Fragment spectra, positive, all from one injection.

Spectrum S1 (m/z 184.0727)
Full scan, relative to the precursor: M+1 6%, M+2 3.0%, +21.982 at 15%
44.0522 54
45.0303 81
56.0477 54
58.0622 54
60.0807 81 C3H10N+ (C2H5O4P lost)
71.0738 376
72.0796 27
80.9721 54 H2O3P+ (C5H13NO lost)
86.0960 999 C5H12N+ (H3PO4 lost)
98.9843 446 H4O4P+ (C5H11N lost)
104.1057 54 C5H14NO+ (HPO3 lost)
124.9969 722
166.0509 27
166.0708 54
Call: Ion formula C5H15NO4P+; adduct and structure open. RT = 352 s

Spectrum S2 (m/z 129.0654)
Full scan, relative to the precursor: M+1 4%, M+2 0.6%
42.0333 18
43.0415 20
54.0336 12
56.0498 296 C3H6N+ (C2H3NO2 lost)
66.0345 73 C4H4N+ (CH5NO2 lost)
83.0592 999 C4H7N2+ (CH2O2 lost)
Call: Ion formula C5H9N2O2+; adduct and structure open. Class: Carboxylic acids and derivatives. RT = 350 s

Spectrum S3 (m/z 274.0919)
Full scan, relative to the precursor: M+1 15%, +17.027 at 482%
70.0656 666 C4H8N+
70.0692 333
95.0110 333
95.0494 333 C6H7O+ (C5H9NO6 lost)
121.0273 999 C7H5O2+ (C4H11NO5 lost)
134.0569 333
136.0329 333
Call: Ion formula C11H16NO7+; adduct and structure open. Another ion of the same compound would help confirm this. RT = 376 s

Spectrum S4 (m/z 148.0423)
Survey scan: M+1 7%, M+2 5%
44.9813 113
46.9957 229 CH3S+ (C4H7NO2 lost)
58.0675 13
74.0071 999 C2H4NS+ (C3H6O2 lost)
84.0778 13
85.0858 13
87.0085 13
88.0233 66
102.0015 147 C3H4NOS+ (C2H6O lost)
120.0138 26
Call: Ion C5H10NO2S+, likely [M+H]+ of C5H9NO2S; structure open. Class: Carboxylic acids and derivatives. RT = 355 s

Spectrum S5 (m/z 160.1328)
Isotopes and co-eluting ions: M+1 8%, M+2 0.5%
41.0371 26
43.0165 88 C2H3O+ (C6H15NO lost)
44.0485 53 C2H6N+ (C6H12O2 lost)
45.0350 19
45.0530 19
53.0383 13 C4H5+ (C4H13NO2 lost)
55.0537 999 C4H7+ (C4H11NO2 lost)
57.0335 13 C3H5O+ (C5H13NO lost)
58.0611 48
59.0471 275
59.0731 19
60.0807 527 C3H10N+ protonated trimethylamine
83.0489 298 C5H7O+ (C3H11NO lost)
100.0792 13
101.0600 179 C5H9O2+ (*CCCCC(=O)O)
160.1326 32 precursor
Call: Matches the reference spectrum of 5-Aminovaleric acid betaine. Formula C8H18NO2, ion [M]+, structure C[N+](C)(C)CCCCC(=O)O. Stereochemistry is not determined. (Lipids and lipid-like molecules / Fatty Acyls). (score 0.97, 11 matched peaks). RT = 371 s

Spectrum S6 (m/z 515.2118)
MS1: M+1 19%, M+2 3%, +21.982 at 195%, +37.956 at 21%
104.1070 258 C5H14NO+
258.1101 999
Call: Ion formula C16H41N2O12P2+; adduct and structure open. Class: Glycerophospholipids. RT = 373 s

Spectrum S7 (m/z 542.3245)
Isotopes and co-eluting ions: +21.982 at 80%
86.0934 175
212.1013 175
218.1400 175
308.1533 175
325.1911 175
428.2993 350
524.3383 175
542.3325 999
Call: Unassigned. RT = 366 s

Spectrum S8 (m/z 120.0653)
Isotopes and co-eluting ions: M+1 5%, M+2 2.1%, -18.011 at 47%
46.0297 24
56.0487 999 C3H6N+ (CH2O2 + H2O lost)
57.0325 175 C3H5O+ (CH5NO2 lost)
74.0603 188 C3H8NO+ (CH2O2 lost)
Call: Ion C4H10NO3+, likely [M+H]+ of C4H9NO3; structure open. Class: Carboxylic acids and derivatives. RT = 346 s.
Chance of each structure for C4H9NO3 [M+H]+: threonine, CC(O)C(N)C(=O)O, p=49%; N-(1,1-dihydroxypropan-2-yl)formamide, CC(NC=O)C(O)O, p=4%; N-(1,2-dihydroxypropyl)formamide, CC(O)C(O)NC=O, p=3%; none of these, p=44%

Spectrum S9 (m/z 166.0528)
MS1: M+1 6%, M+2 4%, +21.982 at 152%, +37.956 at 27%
46.0278 232 CH4NO+ (C4H8O2S lost)
56.0487 809 C3H6N+ (C2H6O3S lost)
57.0207 58
57.0356 116
58.0697 58
74.0228 999 C2H4NO2+ (C3H8OS lost)
74.0530 58
74.0627 116
75.0260 174
79.0352 58
84.0430 174 C4H6NO+ (CH6O2S lost)
85.0275 116 C4H5O2+ (CH7NOS lost)
86.0373 58
102.0484 116
102.0555 58 C4H8NO2+ (CH4OS lost)
120.0723 58
148.0517 58
149.0244 58
Call: Ion formula C5H12NO3S+; adduct and structure open. Class: Carboxylic acids and derivatives. RT = 364 s

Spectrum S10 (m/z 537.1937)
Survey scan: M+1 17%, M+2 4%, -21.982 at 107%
86.0973 10
104.1071 108 C5H14NO+
221.0198 81
280.0924 999
537.1937 21 precursor
Call: Ion formula C16H40N2NaO12P2+; adduct and structure open. Class: Glycerophospholipids. RT = 376 s

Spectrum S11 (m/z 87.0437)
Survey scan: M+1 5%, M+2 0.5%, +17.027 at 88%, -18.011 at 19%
40.0235 69
41.0380 234 C3H5+ (CH2O2 lost)
42.0342 46
43.0175 143 C2H3O+ (C2H4O lost)
44.9983 146 CHO2+ (C3H6 lost)
45.0322 999 C2H5O+ (C2H2O lost)
70.0387 46
Call: Ion formula C4H7O2+; adduct and structure open. RT = 359 s

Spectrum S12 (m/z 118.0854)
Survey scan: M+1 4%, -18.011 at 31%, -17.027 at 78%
41.0407 49
43.0184 74 C2H3O+ (C3H9NO lost)
44.0484 25 C2H6N+ (C3H6O2 lost)
45.0331 25 C2H5O+ (C3H7NO lost)
53.0414 49
55.0152 25
55.0558 999
56.0508 439 C3H6N+ (C2H6O2 lost)
58.0675 98
59.0514 190
59.0730 25
72.0772 74
83.0501 49 C5H7O+ (H2O + NH3 lost)
100.0777 25
101.0642 49
Call: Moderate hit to 5-aminopentanoate, NCCCCC(=O)O; C5H11NO2 as [M+H]+. The formula is firmer than the structure. Belongs to Organic acids and derivatives > Carboxylic acids and derivatives. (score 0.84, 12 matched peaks). RT = 370 s

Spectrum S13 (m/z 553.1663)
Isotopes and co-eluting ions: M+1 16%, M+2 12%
104.1057 193 C5H14NO+
236.9961 98
280.0972 36
295.1529 12
296.0686 999
Call: Ion formula C16H40KN2O12P2+; adduct and structure open. Another ion of the same compound would help confirm this. RT = 372 s

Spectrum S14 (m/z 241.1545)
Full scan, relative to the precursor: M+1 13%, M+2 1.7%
57.8889 9
58.0644 185 C3H8N+ (C9H13NO3 lost)
70.0657 47 C4H8N+ (C8H13NO3 lost)
72.0796 9 C4H10N+ (C8H11NO3 lost)
81.0354 9
82.0632 9
84.0817 121 C5H10N+ (C7H11NO3 lost)
85.0665 9
98.0526 9
98.0610 18 C5H8NO+ (C7H13NO2 lost)
98.0958 22 C6H12N+ (C6H9NO3 lost)
99.0416 9
100.1073 9
104.9894 9
114.0507 13
116.0690 13 C5H10NO2+ (C7H11NO lost)
126.0518 9
126.0865 9
128.1063 99 C7H14NO+ (C5H7NO2 lost)
144.0981 26
168.0961 23
196.1003 115
198.1145 9
213.1567 13
241.1549 999 precursor
Call: Ion formula C12H21N2O3+; adduct and structure open. Class: Carboxylic acids and derivatives. RT = 362 s.
Chance of each structure: N,N-dimethyl-prolyl-proline, C[N+]1(C)CCCC1C(=O)N1CCCC1C(=O)O as [M]+, p=30%; CN(C)CCC=CC(=O)N1CCCC1C(=O)O as [M+H]+ (in silico), p=3%; none of these, p=67%

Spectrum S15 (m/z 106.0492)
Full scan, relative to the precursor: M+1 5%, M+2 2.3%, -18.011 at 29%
42.0360 707
43.0184 149 C2H3O+ (CH5NO2 lost)
60.0447 999 C2H6NO+ (CH2O2 lost)
60.0796 37
70.0269 74
88.0418 74
Call: Neutral formula C3H7NO3 ([M+H]+); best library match SERINE, SMILES NC(CO)C(=O)O. (Organic acids and derivatives / Carboxylic acids and derivatives). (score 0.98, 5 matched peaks). RT = 371 s

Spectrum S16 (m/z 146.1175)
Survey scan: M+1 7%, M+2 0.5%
41.0371 32 C3H5+ (C4H11NO2 lost)
43.0183 884 C2H3O+ (C5H13NO lost)
44.0503 63 C2H6N+ (C5H10O2 lost)
45.0331 758 C2H5O+ (C5H11NO lost)
58.0653 93 C3H8N+ dimethyliminium
59.0730 25
60.0806 488 C3H10N+ protonated trimethylamine
69.0355 16
87.0438 999 C4H7O2+ (*CCCC(=O)O)
146.1139 23
Call: C7H16NO2, seen as [M]+. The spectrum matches Deoxycarnitine, C[N+](C)(C)CCCC(=O)O (MSI level 2). Belongs to Fatty Acyls. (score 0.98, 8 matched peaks). RT = 367 s

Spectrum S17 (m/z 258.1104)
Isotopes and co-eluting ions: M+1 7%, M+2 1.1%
60.0818 72 C3H10N+ (C5H11O6P lost)
71.0738 17
86.0973 199 C5H12N+ (C3H9O6P lost)
98.9856 24
104.1114 999
125.0031 305
166.0653 51
184.0761 88
Call: Putatively Glycero-3-phosphocholine (C8H20NO6P, [M+H]+): C[N+](C)(C)CCOP(=O)([O-])OCC(O)CO. (Glycerophospholipids). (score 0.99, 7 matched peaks). RT = 376 s

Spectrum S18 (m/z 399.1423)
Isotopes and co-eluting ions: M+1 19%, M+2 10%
56.0477 123
61.0112 31 C2H5S+
74.0531 31
74.0603 31 C3H8NO+
84.0469 31
97.0284 457 C5H5O2+
102.0485 284
136.0625 999 C5H6N5+
145.0189 31
145.0341 62
163.0353 31
250.0937 935 C10H12N5O3+ (C5H11NO2S lost)
264.0912 31
280.0056 31
298.0936 93
298.1106 31
Call: Tentative: S-adenosyl-L-methionine (C15H23N6O5S, [M]+), Nc1ncnc2c1ncn2C1OC(C[S+](C)CCC(N)C(=O)O)C(O)C1O, or a close isomer. Belongs to Nucleosides, nucleotides, and analogues / 5-deoxyribonucleosides. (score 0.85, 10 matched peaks). RT = 350 s

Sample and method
Source: Homo sapiens
Instrument: ABI Sciex 6600 TripleTOF
Material: Cultured cells
Strain: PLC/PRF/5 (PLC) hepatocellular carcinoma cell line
Genotype: circLARP2 knockout
Run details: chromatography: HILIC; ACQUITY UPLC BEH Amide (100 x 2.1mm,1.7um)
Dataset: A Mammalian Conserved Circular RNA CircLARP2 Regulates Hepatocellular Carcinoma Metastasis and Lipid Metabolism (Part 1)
